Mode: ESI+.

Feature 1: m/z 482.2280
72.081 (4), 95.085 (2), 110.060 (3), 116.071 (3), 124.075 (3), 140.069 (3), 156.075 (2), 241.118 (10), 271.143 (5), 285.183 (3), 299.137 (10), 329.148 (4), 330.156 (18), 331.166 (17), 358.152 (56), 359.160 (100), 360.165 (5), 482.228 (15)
Unassigned. Eluted at 3.8 min.

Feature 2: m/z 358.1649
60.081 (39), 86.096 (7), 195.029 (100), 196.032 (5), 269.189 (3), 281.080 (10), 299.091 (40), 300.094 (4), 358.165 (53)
Ion formula probably C20H24NO5+. Eluted at 3.6 min.
Assigned peaks: 60.081: C3H10N+; 86.096: C5H12N+; 195.029: C9H7O5+; 281.080: C17H13O4+ loss of C3H11NO; 299.091: C17H15O5+ loss of C3H9N; 358.165: C20H24NO5+ precursor

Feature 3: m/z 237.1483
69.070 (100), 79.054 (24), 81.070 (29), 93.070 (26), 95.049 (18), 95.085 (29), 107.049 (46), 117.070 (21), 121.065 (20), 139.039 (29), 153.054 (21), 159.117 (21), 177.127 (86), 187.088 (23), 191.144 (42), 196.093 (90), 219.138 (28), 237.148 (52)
Composition C14H21O3+; not identified further. Eluted at 3.5 min.
Assigned peaks: 69.070: C5H9+; 79.054: C6H7+; 81.070: C6H9+; 93.070: C7H9+; 95.049: C6H7O+; 95.085: C7H11+; 107.049: C7H7O+; 117.070: C9H9+; 121.065: C8H9O+; 139.039: C7H7O3+ loss of C7H14; 153.054: C8H9O3+ loss of C6H12; 159.117: C12H15+ loss of C2H6O3; 177.127: C12H17O+ loss of C2H4O2; 191.144: C13H19O+ loss of CH2O2; 219.138: C14H19O2+ loss of H2O; 237.148: C14H21O3+ precursor

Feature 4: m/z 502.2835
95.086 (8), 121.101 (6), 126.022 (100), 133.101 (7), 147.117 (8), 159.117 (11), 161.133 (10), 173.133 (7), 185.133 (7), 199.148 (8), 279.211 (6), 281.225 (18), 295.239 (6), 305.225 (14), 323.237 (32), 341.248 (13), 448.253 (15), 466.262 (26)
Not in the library, but it fragments like taurohyocholic acid (CC(CCC(=O)NCCS(=O)(=O)O)C1CCC2C3C(O)C(O)C4CC(O)CCC4(C)C3CCC12C) offset by -14.0157 = -CH2. (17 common, 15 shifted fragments) That gives C25H43NO7S ([M+H]+). The scaffold is a hypothesis. Eluted at 3.4 min.
Assigned peaks: 95.086: C7H11+; 126.022: C2H8NO3S+; 133.101: C10H13+; 147.117: C11H15+; 159.117: C12H15+; 161.133: C12H17+; 173.133: C13H17+; 185.133: C14H17+; 199.148: C15H19+; 305.225: C23H29+; 323.237: C23H31O+; 341.248: C23H33O2+; 448.253: C25H38NO4S+ loss of 3 H2O; 466.262: C25H40NO5S+ loss of 2 H2O

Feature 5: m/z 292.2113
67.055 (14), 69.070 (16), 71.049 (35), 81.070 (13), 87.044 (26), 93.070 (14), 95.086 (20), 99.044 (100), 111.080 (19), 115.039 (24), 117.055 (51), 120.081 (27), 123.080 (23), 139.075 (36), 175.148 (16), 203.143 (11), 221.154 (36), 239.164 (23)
Composition C14H30NO5+; not identified further. Eluted at 3.4 min.
Assigned peaks: 67.055: C5H7+; 69.070: C5H9+; 71.049: C4H7O+; 81.070: C6H9+; 87.044: C4H7O2+; 93.070: C7H9+; 95.086: C7H11+; 99.044: C5H7O2+; 111.080: C7H11O+; 115.039: C5H7O3+; 117.055: C5H9O3+; 123.080: C8H11O+; 139.075: C8H11O2+; 175.148: C13H19+; 203.143: C14H19O+ loss of H11NO4; 221.154: C14H21O2+ loss of H9NO3; 239.164: C14H23O3+ loss of 2 H2O + NH3

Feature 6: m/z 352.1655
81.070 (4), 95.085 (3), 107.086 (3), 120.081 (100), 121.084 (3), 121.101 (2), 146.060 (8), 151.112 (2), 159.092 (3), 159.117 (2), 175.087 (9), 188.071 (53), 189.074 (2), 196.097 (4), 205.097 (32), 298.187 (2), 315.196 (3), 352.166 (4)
H-phe-trp-oh, C20H21N3O3, [M+H]+, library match (level 2). SMILES NC(Cc1ccccc1)C(=O)NC(Cc1c[nH]c2ccccc12)C(=O)O. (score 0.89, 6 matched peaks). Eluted at 3.5 min.
Assigned peaks: 120.081: C8H10N+ phenylalanine immonium; 146.060: C9H8NO+; 159.092: C10H11N2+ tryptophan immonium; 175.087: C10H11N2O+; 188.071: C11H10NO2+; 205.097: C11H13N2O2+; 352.166: C20H22N3O3+ precursor

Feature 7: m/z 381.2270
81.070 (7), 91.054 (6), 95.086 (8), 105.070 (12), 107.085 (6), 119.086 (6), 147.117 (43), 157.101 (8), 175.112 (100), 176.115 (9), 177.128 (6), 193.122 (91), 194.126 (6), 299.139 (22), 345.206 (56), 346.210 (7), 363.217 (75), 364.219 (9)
Composition C21H33O6+; not identified further. Eluted at 3.7 min.
Assigned peaks: 81.070: C6H9+; 91.054: C7H7+; 95.086: C7H11+; 105.070: C8H9+; 107.085: C8H11+; 119.086: C9H11+; 147.117: C11H15+; 157.101: C12H13+; 175.112: C12H15O+; 177.128: C12H17O+; 193.122: C12H17O2+; 345.206: C21H29O4+ loss of 2 H2O; 363.217: C21H31O5+ loss of H2O

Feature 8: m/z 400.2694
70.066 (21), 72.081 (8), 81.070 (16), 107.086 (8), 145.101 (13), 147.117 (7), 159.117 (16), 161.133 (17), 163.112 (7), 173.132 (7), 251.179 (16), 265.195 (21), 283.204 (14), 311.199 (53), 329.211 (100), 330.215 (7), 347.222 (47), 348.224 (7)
Composition C21H38NO6+; not identified further. Eluted at 3.4 min.
Assigned peaks: 81.070: C6H9+; 107.086: C8H11+; 145.101: C11H13+; 147.117: C11H15+; 159.117: C12H15+; 161.133: C12H17+; 163.112: C11H15O+; 173.132: C13H17+; 251.179: C19H23+; 265.195: C20H25+; 283.204: C20H27O+; 311.199: C21H27O2+ loss of H11NO4; 329.211: C21H29O3+ loss of H9NO3; 347.222: C21H31O4+ loss of 2 H2O + NH3

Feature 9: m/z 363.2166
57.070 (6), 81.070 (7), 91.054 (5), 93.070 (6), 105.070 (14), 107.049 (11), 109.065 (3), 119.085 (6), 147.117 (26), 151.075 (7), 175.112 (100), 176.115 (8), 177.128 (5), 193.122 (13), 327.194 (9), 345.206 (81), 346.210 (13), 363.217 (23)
Composition C21H31O5+; not identified further. Eluted at 3.7 min.
Assigned peaks: 57.070: C4H9+; 81.070: C6H9+; 91.054: C7H7+; 93.070: C7H9+; 105.070: C8H9+; 107.049: C7H7O+; 119.085: C9H11+; 147.117: C11H15+; 151.075: C9H11O2+; 175.112: C12H15O+; 177.128: C12H17O+; 193.122: C12H17O2+; 327.194: C21H27O3+ loss of 2 H2O; 345.206: C21H29O4+ loss of H2O; 363.217: C21H31O5+ precursor

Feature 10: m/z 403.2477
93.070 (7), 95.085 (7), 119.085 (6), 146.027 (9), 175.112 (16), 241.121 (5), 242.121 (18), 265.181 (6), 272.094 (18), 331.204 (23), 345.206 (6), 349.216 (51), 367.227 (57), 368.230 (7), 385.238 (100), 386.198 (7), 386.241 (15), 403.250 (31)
Composition C24H35O5+; not identified further. Likely class: Steroids and steroid derivatives. Eluted at 3.7 min.
Assigned peaks: 93.070: C7H9+; 95.085: C7H11+; 119.085: C9H11+; 175.112: C12H15O+; 241.121: C16H17O2+; 331.204: C24H27O+ loss of H8O4; 345.206: C21H29O4+ loss of C3H6O; 349.216: C24H29O2+ loss of 3 H2O; 367.227: C24H31O3+ loss of 2 H2O; 385.238: C24H33O4+ loss of H2O; 403.250: C24H35O5+ precursor

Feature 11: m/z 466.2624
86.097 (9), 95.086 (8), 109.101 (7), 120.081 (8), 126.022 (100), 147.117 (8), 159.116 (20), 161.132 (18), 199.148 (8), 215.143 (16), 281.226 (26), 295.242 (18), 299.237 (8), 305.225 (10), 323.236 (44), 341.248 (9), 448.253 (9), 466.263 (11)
Composition C25H40NO5S+; not identified further. Eluted at 3.4 min.
Assigned peaks: 86.097: C5H12N+; 95.086: C7H11+; 109.101: C8H13+; 120.081: C8H10N+; 126.022: C2H8NO3S+; 147.117: C11H15+; 159.116: C12H15+; 161.132: C12H17+; 199.148: C15H19+; 215.143: C15H19O+; 281.226: C21H29+; 295.242: C22H31+; 299.237: C21H31O+; 305.225: C23H29+; 323.236: C23H31O+; 341.248: C23H33O2+; 448.253: C25H38NO4S+ loss of H2O; 466.263: C25H40NO5S+ precursor

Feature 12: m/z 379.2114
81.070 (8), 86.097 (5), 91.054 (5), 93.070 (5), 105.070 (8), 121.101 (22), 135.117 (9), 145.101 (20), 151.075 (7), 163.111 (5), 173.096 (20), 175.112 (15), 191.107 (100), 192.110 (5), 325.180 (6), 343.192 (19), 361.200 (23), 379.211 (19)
Composition C21H31O6+; not identified further. Eluted at 3.5 min.
Assigned peaks: 81.070: C6H9+; 91.054: C7H7+; 93.070: C7H9+; 105.070: C8H9+; 121.101: C9H13+; 135.117: C10H15+; 145.101: C11H13+; 151.075: C9H11O2+; 163.111: C11H15O+; 173.096: C12H13O+; 175.112: C12H15O+; 191.107: C12H15O2+; 325.180: C21H25O3+ loss of 3 H2O; 343.192: C21H27O4+ loss of 2 H2O; 361.200: C21H29O5+ loss of H2O; 379.211: C21H31O6+ precursor

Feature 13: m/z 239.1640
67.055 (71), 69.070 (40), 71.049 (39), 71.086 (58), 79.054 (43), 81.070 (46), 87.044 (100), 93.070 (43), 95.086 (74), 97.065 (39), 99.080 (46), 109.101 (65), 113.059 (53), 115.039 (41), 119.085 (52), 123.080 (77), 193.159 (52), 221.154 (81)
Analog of 1-methyl-4-(6-methylhept-5-en-2-yl)-2,3-dioxabicyclo[2.2.2]oct-5-ene (CC(C)=CCCC(C)C12C=CC(C)(CC1)OO2); mass difference +1.9793, +O -CH2. (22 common, 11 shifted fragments) Ion C14H23O3+, neutral C14H22O3. The scaffold is a hypothesis. Eluted at 3.4 min.
Assigned peaks: 67.055: C5H7+; 69.070: C5H9+; 71.049: C4H7O+; 79.054: C6H7+; 81.070: C6H9+; 87.044: C4H7O2+; 93.070: C7H9+; 95.086: C7H11+; 97.065: C6H9O+; 99.080: C6H11O+; 109.101: C8H13+; 113.059: C6H9O2+; 115.039: C5H7O3+; 119.085: C9H11+; 123.080: C8H11O+; 193.159: C13H21O+ loss of CH2O2; 221.154: C14H21O2+ loss of H2O

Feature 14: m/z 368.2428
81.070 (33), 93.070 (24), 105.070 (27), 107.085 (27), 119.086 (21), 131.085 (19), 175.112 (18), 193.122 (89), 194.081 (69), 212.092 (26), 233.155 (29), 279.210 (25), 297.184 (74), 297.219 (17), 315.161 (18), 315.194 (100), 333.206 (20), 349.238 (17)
Composition C20H34NO5+; not identified further. Eluted at 3.5 min.
Assigned peaks: 81.070: C6H9+; 93.070: C7H9+; 105.070: C8H9+; 107.085: C8H11+; 119.086: C9H11+; 131.085: C10H11+; 175.112: C12H15O+; 193.122: C12H17O2+; 194.081: C10H12NO3+; 212.092: C10H14NO4+; 233.155: C15H21O2+; 297.184: C20H25O2+ loss of H9NO3; 315.194: C20H27O3+ loss of 2 H2O + NH3; 333.206: C20H29O4+ loss of H2O + NH3

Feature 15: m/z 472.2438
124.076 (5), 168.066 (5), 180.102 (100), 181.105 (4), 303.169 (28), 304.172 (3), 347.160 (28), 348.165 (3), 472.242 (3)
Not annotated. Eluted at 3.8 min.

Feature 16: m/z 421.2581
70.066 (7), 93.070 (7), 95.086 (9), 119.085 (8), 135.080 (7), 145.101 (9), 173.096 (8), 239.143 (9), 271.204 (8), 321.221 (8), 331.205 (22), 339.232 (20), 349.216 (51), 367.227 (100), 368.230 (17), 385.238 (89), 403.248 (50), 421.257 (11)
Ion C24H37O6+, likely [M+H]+ of C24H36O6; structure open. Likely class: Steroids and steroid derivatives. Eluted at 3.8 min.
Assigned peaks: 93.070: C7H9+; 95.086: C7H11+; 119.085: C9H11+; 135.080: C9H11O+; 145.101: C11H13+; 173.096: C12H13O+; 271.204: C19H27O+; 321.221: C23H29O+; 331.205: C24H27O+ loss of H10O5; 339.232: C23H31O2+ loss of CH6O4; 349.216: C24H29O2+ loss of H8O4; 367.227: C24H31O3+ loss of 3 H2O; 385.238: C24H33O4+ loss of 2 H2O; 403.248: C24H35O5+ loss of H2O; 421.257: C24H37O6+ precursor

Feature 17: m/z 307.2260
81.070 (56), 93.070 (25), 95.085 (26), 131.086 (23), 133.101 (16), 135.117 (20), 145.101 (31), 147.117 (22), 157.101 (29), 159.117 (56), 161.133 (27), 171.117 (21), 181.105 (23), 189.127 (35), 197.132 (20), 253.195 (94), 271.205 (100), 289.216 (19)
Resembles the [M+H-H2O]+ spectrum of aphidicolin (CC1(CO)C(O)CCC2(C)C1CCC1CC3CC12CCC3(O)CO, m/z 321.2424); the precursor differs by -CH2. (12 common, 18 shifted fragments) Ion formula C19H31O3+. The link is tentative. Eluted at 3.4 min.
Assigned peaks: 81.070: C6H9+; 93.070: C7H9+; 95.085: C7H11+; 131.086: C10H11+; 133.101: C10H13+; 135.117: C10H15+; 145.101: C11H13+; 147.117: C11H15+; 157.101: C12H13+; 159.117: C12H15+; 161.133: C12H17+; 189.127: C13H17O+; 253.195: C19H25+ loss of 3 H2O; 271.205: C19H27O+ loss of 2 H2O; 289.216: C19H29O2+ loss of H2O

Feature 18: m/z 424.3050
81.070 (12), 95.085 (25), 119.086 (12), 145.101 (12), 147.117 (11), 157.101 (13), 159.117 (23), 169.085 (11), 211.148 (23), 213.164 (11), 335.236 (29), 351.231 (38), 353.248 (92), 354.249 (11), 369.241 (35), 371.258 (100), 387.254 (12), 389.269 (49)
Ion C24H42NO5+, likely [M+NH4]+ of C24H38O5; structure open. Likely class: Steroids and steroid derivatives. Eluted at 3.8 min.
Chance of each structure for C24H38O5 [M+NH4]+: 21% 3beta,7alpha,12alpha-Trihydroxychol-5-en-24-oic Acid, CC(CCC(=O)O)C1CCC2C3C(O)C=C4CC(O)CCC4(C)C3CC(O)C12C; 79% something else
Assigned peaks: 81.070: C6H9+; 95.085: C7H11+; 119.086: C9H11+; 145.101: C11H13+; 147.117: C11H15+; 157.101: C12H13+; 159.117: C12H15+; 169.085: C9H13O3+; 211.148: C16H19+; 213.164: C16H21+; 335.236: C24H31O+ loss of H11NO4; 353.248: C24H33O2+ loss of H9NO3; 371.258: C24H35O3+ loss of 2 H2O + NH3; 389.269: C24H37O4+ loss of H2O + NH3

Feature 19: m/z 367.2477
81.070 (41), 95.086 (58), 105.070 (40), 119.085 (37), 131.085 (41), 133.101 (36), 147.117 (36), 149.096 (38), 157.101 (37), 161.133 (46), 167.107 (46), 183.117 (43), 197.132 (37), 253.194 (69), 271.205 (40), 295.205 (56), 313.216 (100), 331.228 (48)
Composition C21H35O5+; not identified further. Eluted at 3.3 min.
Assigned peaks: 81.070: C6H9+; 95.086: C7H11+; 105.070: C8H9+; 119.085: C9H11+; 131.085: C10H11+; 133.101: C10H13+; 147.117: C11H15+; 149.096: C10H13O+; 157.101: C12H13+; 161.133: C12H17+; 167.107: C10H15O2+; 183.117: C14H15+; 197.132: C15H17+; 253.194: C19H25+; 271.205: C19H27O+ loss of C2H8O4; 295.205: C21H27O+ loss of H8O4; 313.216: C21H29O2+ loss of 3 H2O; 331.228: C21H31O3+ loss of 2 H2O

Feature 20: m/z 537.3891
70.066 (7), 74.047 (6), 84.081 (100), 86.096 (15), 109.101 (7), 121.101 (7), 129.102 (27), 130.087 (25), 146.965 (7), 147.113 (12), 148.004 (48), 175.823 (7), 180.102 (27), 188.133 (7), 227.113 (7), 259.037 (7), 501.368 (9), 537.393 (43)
Ion C30H53N2O6+, likely [M+H]+ of C30H52N2O6; structure open. Likely class: Steroids and steroid derivatives. Eluted at 3.7 min.
Chance of each structure for C30H52N2O6 [M+H]+: 7% Lys-bMCA, CC(CCC(=O)NC(CCCCN)C(=O)O)C1CCC2C3C(O)C(O)C4CC(O)CCC4(C)C3CCC12C (in silico); 5% Lys-CA, CC(CCC(=O)NC(CCCCN)C(=O)O)C1CCC2C3C(O)CC4CC(O)CCC4(C)C3CC(O)C12C; 88% something else
Assigned peaks: 70.066: C4H8N+; 84.081: C5H10N+; 86.096: C5H12N+; 109.101: C8H13+; 121.101: C9H13+; 129.102: C6H13N2O+; 130.087: C6H12NO2+; 147.113: C6H15N2O2+; 180.102: C10H14NO2+; 501.368: C30H49N2O4+ loss of 2 H2O; 537.393: C30H53N2O6+ precursor

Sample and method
Species: Mus musculus
Acquired on: Q Exactive
Preparation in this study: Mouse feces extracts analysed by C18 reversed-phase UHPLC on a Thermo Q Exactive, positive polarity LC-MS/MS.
Genotype: Fpr1 knockout
Material: feces
Medium: high-fat diet
Dataset: SEED - Fpr1
Accession: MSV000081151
